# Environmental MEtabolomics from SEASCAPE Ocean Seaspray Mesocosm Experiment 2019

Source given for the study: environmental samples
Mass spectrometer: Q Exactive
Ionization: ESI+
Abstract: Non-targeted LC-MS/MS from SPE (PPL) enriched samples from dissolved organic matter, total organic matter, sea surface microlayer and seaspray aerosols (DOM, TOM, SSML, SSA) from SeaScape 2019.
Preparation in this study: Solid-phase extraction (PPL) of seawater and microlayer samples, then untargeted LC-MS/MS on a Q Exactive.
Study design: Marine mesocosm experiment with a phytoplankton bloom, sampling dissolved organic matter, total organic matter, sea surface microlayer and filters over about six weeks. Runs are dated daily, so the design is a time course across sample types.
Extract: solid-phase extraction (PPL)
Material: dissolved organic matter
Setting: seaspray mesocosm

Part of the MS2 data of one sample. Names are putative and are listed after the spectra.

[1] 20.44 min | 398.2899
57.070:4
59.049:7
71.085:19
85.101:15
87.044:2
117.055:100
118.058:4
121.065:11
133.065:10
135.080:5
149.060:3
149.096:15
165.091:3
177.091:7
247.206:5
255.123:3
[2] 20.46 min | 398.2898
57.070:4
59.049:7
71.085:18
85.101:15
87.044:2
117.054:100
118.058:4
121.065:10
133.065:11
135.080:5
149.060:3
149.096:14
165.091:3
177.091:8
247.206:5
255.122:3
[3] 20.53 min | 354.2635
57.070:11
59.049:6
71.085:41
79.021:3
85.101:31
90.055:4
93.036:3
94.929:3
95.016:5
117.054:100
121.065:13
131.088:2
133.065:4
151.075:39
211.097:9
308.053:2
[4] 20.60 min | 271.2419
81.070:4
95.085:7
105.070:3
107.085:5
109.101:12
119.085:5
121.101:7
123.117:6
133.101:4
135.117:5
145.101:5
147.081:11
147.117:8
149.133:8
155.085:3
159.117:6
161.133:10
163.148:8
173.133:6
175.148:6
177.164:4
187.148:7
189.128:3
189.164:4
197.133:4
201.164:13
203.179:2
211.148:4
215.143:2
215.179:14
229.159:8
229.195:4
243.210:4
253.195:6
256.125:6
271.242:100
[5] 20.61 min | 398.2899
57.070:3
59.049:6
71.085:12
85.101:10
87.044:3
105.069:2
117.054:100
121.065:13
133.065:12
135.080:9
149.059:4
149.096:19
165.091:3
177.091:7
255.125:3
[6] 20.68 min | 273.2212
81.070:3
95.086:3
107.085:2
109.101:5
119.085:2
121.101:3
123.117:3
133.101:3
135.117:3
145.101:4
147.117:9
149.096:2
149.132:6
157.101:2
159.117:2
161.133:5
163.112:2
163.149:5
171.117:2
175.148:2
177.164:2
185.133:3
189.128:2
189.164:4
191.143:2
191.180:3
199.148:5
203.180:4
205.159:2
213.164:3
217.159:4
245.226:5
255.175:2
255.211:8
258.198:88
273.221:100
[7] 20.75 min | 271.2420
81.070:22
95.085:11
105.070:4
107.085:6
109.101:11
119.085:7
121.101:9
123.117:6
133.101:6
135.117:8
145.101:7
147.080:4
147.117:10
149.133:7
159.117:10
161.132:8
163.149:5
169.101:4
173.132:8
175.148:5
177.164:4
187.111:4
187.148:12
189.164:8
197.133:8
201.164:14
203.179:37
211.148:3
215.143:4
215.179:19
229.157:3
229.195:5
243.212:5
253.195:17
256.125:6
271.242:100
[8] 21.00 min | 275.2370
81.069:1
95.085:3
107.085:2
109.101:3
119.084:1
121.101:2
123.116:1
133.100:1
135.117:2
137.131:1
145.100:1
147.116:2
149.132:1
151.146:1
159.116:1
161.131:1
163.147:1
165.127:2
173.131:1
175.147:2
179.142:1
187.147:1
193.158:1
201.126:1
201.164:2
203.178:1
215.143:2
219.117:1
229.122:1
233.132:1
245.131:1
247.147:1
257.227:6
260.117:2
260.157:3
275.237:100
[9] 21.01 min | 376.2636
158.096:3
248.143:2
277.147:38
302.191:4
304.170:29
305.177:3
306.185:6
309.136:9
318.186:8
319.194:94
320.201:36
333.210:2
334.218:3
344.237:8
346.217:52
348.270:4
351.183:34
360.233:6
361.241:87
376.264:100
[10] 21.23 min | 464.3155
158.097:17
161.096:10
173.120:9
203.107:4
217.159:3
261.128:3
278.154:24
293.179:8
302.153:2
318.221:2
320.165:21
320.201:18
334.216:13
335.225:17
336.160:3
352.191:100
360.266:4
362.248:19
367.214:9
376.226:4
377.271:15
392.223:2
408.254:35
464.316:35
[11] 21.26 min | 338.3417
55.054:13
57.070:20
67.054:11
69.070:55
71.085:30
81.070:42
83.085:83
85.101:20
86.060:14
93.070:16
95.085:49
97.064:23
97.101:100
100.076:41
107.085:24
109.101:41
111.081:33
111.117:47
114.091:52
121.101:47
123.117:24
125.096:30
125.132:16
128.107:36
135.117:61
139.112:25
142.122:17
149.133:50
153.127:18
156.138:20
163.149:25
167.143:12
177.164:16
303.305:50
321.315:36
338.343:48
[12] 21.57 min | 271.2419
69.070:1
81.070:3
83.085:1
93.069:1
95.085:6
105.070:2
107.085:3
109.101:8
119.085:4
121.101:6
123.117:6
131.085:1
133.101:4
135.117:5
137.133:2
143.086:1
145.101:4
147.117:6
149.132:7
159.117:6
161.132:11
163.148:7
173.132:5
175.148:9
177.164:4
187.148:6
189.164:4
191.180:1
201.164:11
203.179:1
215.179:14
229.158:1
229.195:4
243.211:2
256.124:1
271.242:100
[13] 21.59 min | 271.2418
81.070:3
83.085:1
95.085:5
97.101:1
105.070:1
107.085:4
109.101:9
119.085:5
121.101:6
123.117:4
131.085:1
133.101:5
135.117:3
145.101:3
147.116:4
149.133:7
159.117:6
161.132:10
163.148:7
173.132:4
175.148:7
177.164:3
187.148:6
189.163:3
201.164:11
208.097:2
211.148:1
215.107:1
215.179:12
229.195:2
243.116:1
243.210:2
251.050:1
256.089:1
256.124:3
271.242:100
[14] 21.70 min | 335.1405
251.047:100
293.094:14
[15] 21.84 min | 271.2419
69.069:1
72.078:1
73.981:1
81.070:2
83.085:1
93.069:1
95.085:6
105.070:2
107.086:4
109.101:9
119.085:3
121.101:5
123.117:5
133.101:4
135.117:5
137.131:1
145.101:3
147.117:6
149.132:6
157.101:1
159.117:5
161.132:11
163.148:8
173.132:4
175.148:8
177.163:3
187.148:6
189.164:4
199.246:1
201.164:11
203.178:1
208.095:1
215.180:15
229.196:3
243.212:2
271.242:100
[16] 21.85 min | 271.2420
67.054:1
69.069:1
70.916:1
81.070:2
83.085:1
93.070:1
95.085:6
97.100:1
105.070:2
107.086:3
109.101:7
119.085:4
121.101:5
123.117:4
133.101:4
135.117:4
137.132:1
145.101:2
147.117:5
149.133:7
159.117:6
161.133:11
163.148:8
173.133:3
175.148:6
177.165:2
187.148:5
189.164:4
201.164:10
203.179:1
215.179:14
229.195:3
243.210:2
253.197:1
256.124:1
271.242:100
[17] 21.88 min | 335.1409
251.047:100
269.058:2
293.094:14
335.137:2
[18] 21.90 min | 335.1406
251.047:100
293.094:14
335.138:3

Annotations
1 (398.2899): Composition C22H40NO5+; not identified further.
Peak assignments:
  m/z 247.206 C17H27O+
  m/z 177.091 C11H13O2+
  m/z 149.096 C10H13O+
  m/z 135.080 C9H11O+
  m/z 133.065 C9H9O+
  m/z 121.065 C8H9O+
  m/z 117.055 C5H9O3+
  m/z 85.101 C6H13+
  m/z 71.085 C5H11+
  m/z 59.049 C3H7O+
  m/z 57.070 C4H9+
2 (398.2898): Composition C22H40NO5+; not identified further.
Peak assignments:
  m/z 247.206 C17H27O+
  m/z 177.091 C11H13O2+
  m/z 149.096 C10H13O+
  m/z 135.080 C9H11O+
  m/z 133.065 C9H9O+
  m/z 121.065 C8H9O+
  m/z 117.054 C5H9O3+
  m/z 85.101 C6H13+
  m/z 71.085 C5H11+
  m/z 59.049 C3H7O+
3 (354.2635): Ion C20H36NO4+, likely [M+NH4]+ of C20H32O4; structure open.
Peak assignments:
  m/z 151.075 C9H11O2+
  m/z 133.065 C9H9O+
  m/z 121.065 C8H9O+
  m/z 117.054 C5H9O3+
  m/z 85.101 C6H13+
  m/z 71.085 C5H11+
  m/z 59.049 C3H7O+
  m/z 57.070 C4H9+
4 (271.2419): Composition C20H31+; not identified further.
Peak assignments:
  m/z 271.242 precursor
  m/z 243.210 C18H27+ loss of C2H4
  m/z 229.195 C17H25+ loss of C3H6
  m/z 215.179 C16H23+ loss of C4H8
  m/z 203.179 C15H23+ loss of C5H8
  m/z 201.164 C15H21+ loss of C5H10
  m/z 189.164 C14H21+ loss of C6H10
  m/z 187.148 C14H19+ loss of C6H12
  m/z 177.164 C13H21+ loss of C7H10
  m/z 175.148 C13H19+ loss of C7H12
  m/z 173.133 C13H17+ loss of C7H14
  m/z 163.148 C12H19+
  m/z 161.133 C12H17+
  m/z 159.117 C12H15+
  m/z 149.133 C11H17+
  m/z 147.117 C11H15+
  m/z 145.101 C11H13+
  m/z 135.117 C10H15+
  m/z 133.101 C10H13+
  m/z 123.117 C9H15+
  m/z 121.101 C9H13+
  m/z 119.085 C9H11+
  m/z 109.101 C8H13+
  m/z 107.085 C8H11+
  m/z 105.070 C8H9+
  m/z 95.085 C7H11+
  m/z 81.070 C6H9+
5 (398.2899): Ion C22H40NO5+, likely [M+NH4]+ of C22H36O5; structure open. Likely class: Phenol ethers.
Peak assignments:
  m/z 177.091 C11H13O2+
  m/z 149.096 C10H13O+
  m/z 135.080 C9H11O+
  m/z 133.065 C9H9O+
  m/z 121.065 C8H9O+
  m/z 117.054 C5H9O3+
  m/z 85.101 C6H13+
  m/z 71.085 C5H11+
  m/z 59.049 C3H7O+
6 (273.2212): Ion formula probably C19H29O+.
Peak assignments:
  m/z 273.221 precursor
  m/z 258.198 C18H26O+•
  m/z 255.211 C19H27+ loss of H2O
  m/z 245.226 C18H29+ loss of CO
  m/z 217.159 C15H21O+ loss of C4H8
  m/z 203.180 C15H23+ loss of C4H6O
  m/z 199.148 C15H19+ loss of C4H10O
  m/z 189.164 C14H21+ loss of C5H8O
  m/z 163.149 C12H19+
  m/z 161.133 C12H17+
  m/z 149.132 C11H17+
  m/z 147.117 C11H15+
  m/z 145.101 C11H13+
  m/z 109.101 C8H13+
7 (271.2420): Composition C20H31+; not identified further.
Peak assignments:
  m/z 271.242 precursor
  m/z 229.195 C17H25+ loss of C3H6
  m/z 215.179 C16H23+ loss of C4H8
  m/z 203.179 C15H23+ loss of C5H8
  m/z 201.164 C15H21+ loss of C5H10
  m/z 189.164 C14H21+ loss of C6H10
  m/z 187.148 C14H19+ loss of C6H12
  m/z 177.164 C13H21+ loss of C7H10
  m/z 175.148 C13H19+ loss of C7H12
  m/z 173.132 C13H17+ loss of C7H14
  m/z 163.149 C12H19+
  m/z 161.132 C12H17+
  m/z 159.117 C12H15+
  m/z 149.133 C11H17+
  m/z 147.117 C11H15+
  m/z 145.101 C11H13+
  m/z 135.117 C10H15+
  m/z 133.101 C10H13+
  m/z 123.117 C9H15+
  m/z 121.101 C9H13+
  m/z 119.085 C9H11+
  m/z 109.101 C8H13+
  m/z 107.085 C8H11+
  m/z 105.070 C8H9+
  m/z 95.085 C7H11+
  m/z 81.070 C6H9+
8 (275.2370): Composition C19H31O+; not identified further.
Peak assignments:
  m/z 275.237 precursor
  m/z 257.227 C19H29+ loss of H2O
  m/z 203.178 C15H23+ loss of C4H8O
  m/z 201.164 C15H21+ loss of C4H10O
  m/z 193.158 C13H21O+ loss of C6H10
  m/z 187.147 C14H19+ loss of C5H12O
  m/z 179.142 C12H19O+ loss of C7H12
  m/z 175.147 C13H19+
  m/z 165.127 C11H17O+
  m/z 163.147 C12H19+
  m/z 161.131 C12H17+
  m/z 159.116 C12H15+
  m/z 149.132 C11H17+
  m/z 147.116 C11H15+
  m/z 145.100 C11H13+
  m/z 137.131 C10H17+
  m/z 135.117 C10H15+
  m/z 133.100 C10H13+
  m/z 123.116 C9H15+
  m/z 121.101 C9H13+
  m/z 119.084 C9H11+
  m/z 109.101 C8H13+
  m/z 107.085 C8H11+
  m/z 95.085 C7H11+
  m/z 81.069 C6H9+
9 (376.2636): Composition C26H34NO+; not identified further.
Peak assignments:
  m/z 376.264 precursor
  m/z 361.241 C25H31NO+•
  m/z 360.233 C25H30NO+ loss of CH4
  m/z 346.217 C24H28NO+ loss of C2H6
  m/z 344.237 C25H30N+ loss of CH4O
  m/z 320.201 C22H26NO+ loss of C4H8
  m/z 319.194 C22H25NO+•
  m/z 306.185 C21H24NO+ loss of C5H10
  m/z 304.170 C21H22NO+ loss of C5H12
  m/z 302.191 C22H24N+ loss of C4H10O
  m/z 277.147 C19H19NO+•
10 (464.3155): Composition C30H42NO3+; not identified further.
Peak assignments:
  m/z 464.316 precursor
  m/z 408.254 C26H34NO3+ loss of C4H8
  m/z 377.271 C26H35NO+•
  m/z 376.226 C25H30NO2+ loss of C5H12O
  m/z 362.248 C25H32NO+
  m/z 352.191 C22H26NO3+
  m/z 335.225 C23H29NO+•
  m/z 334.216 C23H28NO+
  m/z 320.201 C22H26NO+
  m/z 320.165 C21H22NO2+
  m/z 278.154 C19H20NO+
  m/z 203.107 C13H15O2+
  m/z 161.096 C11H13O+
  m/z 158.097 C11H12N+
11 (338.3417): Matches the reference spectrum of FA 22:1 amide: C22H43NO, ion [M+H]+. Double-bond position and branching are not determined. (fatty acid amide).
Peak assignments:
  m/z 338.343 precursor
  m/z 321.315 C22H41O+ loss of NH3
  m/z 303.305 C22H39+ loss of H2O + NH3
  m/z 177.164 C13H21+
  m/z 167.143 C11H19O+
  m/z 163.149 C12H19+
  m/z 156.138 C9H18NO+
  m/z 153.127 C10H17O+
  m/z 149.133 C11H17+
  m/z 142.122 C8H16NO+
  m/z 139.112 C9H15O+
  m/z 135.117 C10H15+
  m/z 128.107 C7H14NO+
  m/z 125.132 C9H17+
  m/z 125.096 C8H13O+
  m/z 123.117 C9H15+
  m/z 121.101 C9H13+
  m/z 114.091 C6H12NO+
  m/z 111.117 C8H15+
  m/z 111.081 C7H11O+
  m/z 109.101 C8H13+
  m/z 107.085 C8H11+
  m/z 100.076 C5H10NO+
  m/z 97.101 C7H13+
  m/z 97.064 C6H9O+
  m/z 95.085 C7H11+
  m/z 93.070 C7H9+
  m/z 86.060 C4H8NO+
  m/z 85.101 C6H13+
  m/z 83.085 C6H11+
  m/z 81.070 C6H9+
  m/z 71.085 C5H11+
  m/z 69.070 C5H9+
  m/z 67.054 C5H7+
  m/z 57.070 C4H9+
12 (271.2419): Composition C20H31+; not identified further.
Peak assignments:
  m/z 271.242 precursor
  m/z 243.211 C18H27+ loss of C2H4
  m/z 229.195 C17H25+ loss of C3H6
  m/z 215.179 C16H23+ loss of C4H8
  m/z 203.179 C15H23+ loss of C5H8
  m/z 201.164 C15H21+ loss of C5H10
  m/z 191.180 C14H23+ loss of C6H8
  m/z 189.164 C14H21+ loss of C6H10
  m/z 187.148 C14H19+ loss of C6H12
  m/z 177.164 C13H21+ loss of C7H10
  m/z 175.148 C13H19+ loss of C7H12
  m/z 173.132 C13H17+ loss of C7H14
  m/z 163.148 C12H19+
  m/z 161.132 C12H17+
  m/z 159.117 C12H15+
  m/z 149.132 C11H17+
  m/z 147.117 C11H15+
  m/z 145.101 C11H13+
  m/z 143.086 C11H11+
  m/z 137.133 C10H17+
  m/z 135.117 C10H15+
  m/z 133.101 C10H13+
  m/z 131.085 C10H11+
  m/z 123.117 C9H15+
  m/z 121.101 C9H13+
  m/z 119.085 C9H11+
  m/z 109.101 C8H13+
  m/z 107.085 C8H11+
  m/z 105.070 C8H9+
  m/z 95.085 C7H11+
  m/z 93.069 C7H9+
  m/z 83.085 C6H11+
  m/z 81.070 C6H9+
  m/z 69.070 C5H9+
13 (271.2418): Composition C20H31+; not identified further.
Peak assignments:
  m/z 271.242 precursor
  m/z 243.210 C18H27+ loss of C2H4
  m/z 229.195 C17H25+ loss of C3H6
  m/z 215.179 C16H23+ loss of C4H8
  m/z 201.164 C15H21+ loss of C5H10
  m/z 189.163 C14H21+ loss of C6H10
  m/z 187.148 C14H19+ loss of C6H12
  m/z 177.164 C13H21+ loss of C7H10
  m/z 175.148 C13H19+ loss of C7H12
  m/z 173.132 C13H17+ loss of C7H14
  m/z 163.148 C12H19+
  m/z 161.132 C12H17+
  m/z 159.117 C12H15+
  m/z 149.133 C11H17+
  m/z 147.116 C11H15+
  m/z 145.101 C11H13+
  m/z 135.117 C10H15+
  m/z 133.101 C10H13+
  m/z 131.085 C10H11+
  m/z 123.117 C9H15+
  m/z 121.101 C9H13+
  m/z 119.085 C9H11+
  m/z 109.101 C8H13+
  m/z 107.085 C8H11+
  m/z 105.070 C8H9+
  m/z 97.101 C7H13+
  m/z 95.085 C7H11+
  m/z 83.085 C6H11+
  m/z 81.070 C6H9+
14 (335.1405): Ion C18H24O4P+, likely [M+H]+ of C18H23O4P; structure open. Likely class: Organic phosphoric acids and derivatives.
Possible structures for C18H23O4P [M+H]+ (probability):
  bis(2-propan-2-ylphenyl) hydrogen phosphate, CC(C)c1ccccc1OP(=O)(O)Oc1ccccc1C(C)C 0.06
  bis(4-propan-2-ylphenyl) hydrogen phosphate, CC(C)c1ccc(OP(=O)(O)Oc2ccc(C(C)C)cc2)cc1 0.06
  bis(3-propan-2-ylphenyl) hydrogen phosphate, CC(C)c1cccc(OP(=O)(O)Oc2cccc(C(C)C)c2)c1 0.06
  something else 0.82
Peak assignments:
  m/z 293.094 C15H18O4P+ loss of C3H6
  m/z 251.047 C12H12O4P+ loss of C6H12
15 (271.2419): Composition C20H31+; not identified further.
Peak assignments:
  m/z 271.242 precursor
  m/z 229.196 C17H25+ loss of C3H6
  m/z 215.180 C16H23+ loss of C4H8
  m/z 201.164 C15H21+ loss of C5H10
  m/z 189.164 C14H21+ loss of C6H10
  m/z 187.148 C14H19+ loss of C6H12
  m/z 177.163 C13H21+ loss of C7H10
  m/z 175.148 C13H19+ loss of C7H12
  m/z 173.132 C13H17+ loss of C7H14
  m/z 163.148 C12H19+
  m/z 161.132 C12H17+
  m/z 159.117 C12H15+
  m/z 157.101 C12H13+
  m/z 149.132 C11H17+
  m/z 147.117 C11H15+
  m/z 145.101 C11H13+
  m/z 135.117 C10H15+
  m/z 133.101 C10H13+
  m/z 123.117 C9H15+
  m/z 121.101 C9H13+
  m/z 119.085 C9H11+
  m/z 109.101 C8H13+
  m/z 107.086 C8H11+
  m/z 105.070 C8H9+
  m/z 95.085 C7H11+
  m/z 93.069 C7H9+
  m/z 83.085 C6H11+
  m/z 81.070 C6H9+
  m/z 69.069 C5H9+
16 (271.2420): Composition C20H31+; not identified further.
Peak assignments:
  m/z 271.242 precursor
  m/z 243.210 C18H27+ loss of C2H4
  m/z 229.195 C17H25+ loss of C3H6
  m/z 215.179 C16H23+ loss of C4H8
  m/z 203.179 C15H23+ loss of C5H8
  m/z 201.164 C15H21+ loss of C5H10
  m/z 189.164 C14H21+ loss of C6H10
  m/z 187.148 C14H19+ loss of C6H12
  m/z 177.165 C13H21+ loss of C7H10
  m/z 175.148 C13H19+ loss of C7H12
  m/z 173.133 C13H17+ loss of C7H14
  m/z 163.148 C12H19+
  m/z 161.133 C12H17+
  m/z 159.117 C12H15+
  m/z 149.133 C11H17+
  m/z 147.117 C11H15+
  m/z 145.101 C11H13+
  m/z 137.132 C10H17+
  m/z 135.117 C10H15+
  m/z 133.101 C10H13+
  m/z 123.117 C9H15+
  m/z 121.101 C9H13+
  m/z 119.085 C9H11+
  m/z 109.101 C8H13+
  m/z 107.086 C8H11+
  m/z 105.070 C8H9+
  m/z 97.100 C7H13+
  m/z 95.085 C7H11+
  m/z 93.070 C7H9+
  m/z 83.085 C6H11+
  m/z 81.070 C6H9+
  m/z 69.069 C5H9+
  m/z 67.054 C5H7+
17 (335.1409): Ion C18H24O4P+, likely [M+H]+ of C18H23O4P; structure open. Likely class: Organic phosphoric acids and derivatives.
Possible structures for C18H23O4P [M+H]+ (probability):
  bis(2-propan-2-ylphenyl) hydrogen phosphate, CC(C)c1ccccc1OP(=O)(O)Oc1ccccc1C(C)C 0.06
  bis(4-propan-2-ylphenyl) hydrogen phosphate, CC(C)c1ccc(OP(=O)(O)Oc2ccc(C(C)C)cc2)cc1 0.06
  bis(3-propan-2-ylphenyl) hydrogen phosphate, CC(C)c1cccc(OP(=O)(O)Oc2cccc(C(C)C)c2)c1 0.06
  something else 0.82
Peak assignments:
  m/z 335.137 precursor
  m/z 293.094 C15H18O4P+ loss of C3H6
  m/z 251.047 C12H12O4P+ loss of C6H12
18 (335.1406): Ion C18H24O4P+, likely [M+H]+ of C18H23O4P; structure open. Likely class: Organic phosphoric acids and derivatives.
Possible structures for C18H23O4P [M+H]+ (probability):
  bis(2-propan-2-ylphenyl) hydrogen phosphate, CC(C)c1ccccc1OP(=O)(O)Oc1ccccc1C(C)C 0.06
  bis(4-propan-2-ylphenyl) hydrogen phosphate, CC(C)c1ccc(OP(=O)(O)Oc2ccc(C(C)C)cc2)cc1 0.06
  bis(3-propan-2-ylphenyl) hydrogen phosphate, CC(C)c1cccc(OP(=O)(O)Oc2cccc(C(C)C)c2)c1 0.06
  something else 0.82
Peak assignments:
  m/z 335.138 precursor
  m/z 293.094 C15H18O4P+ loss of C3H6
  m/z 251.047 C12H12O4P+ loss of C6H12
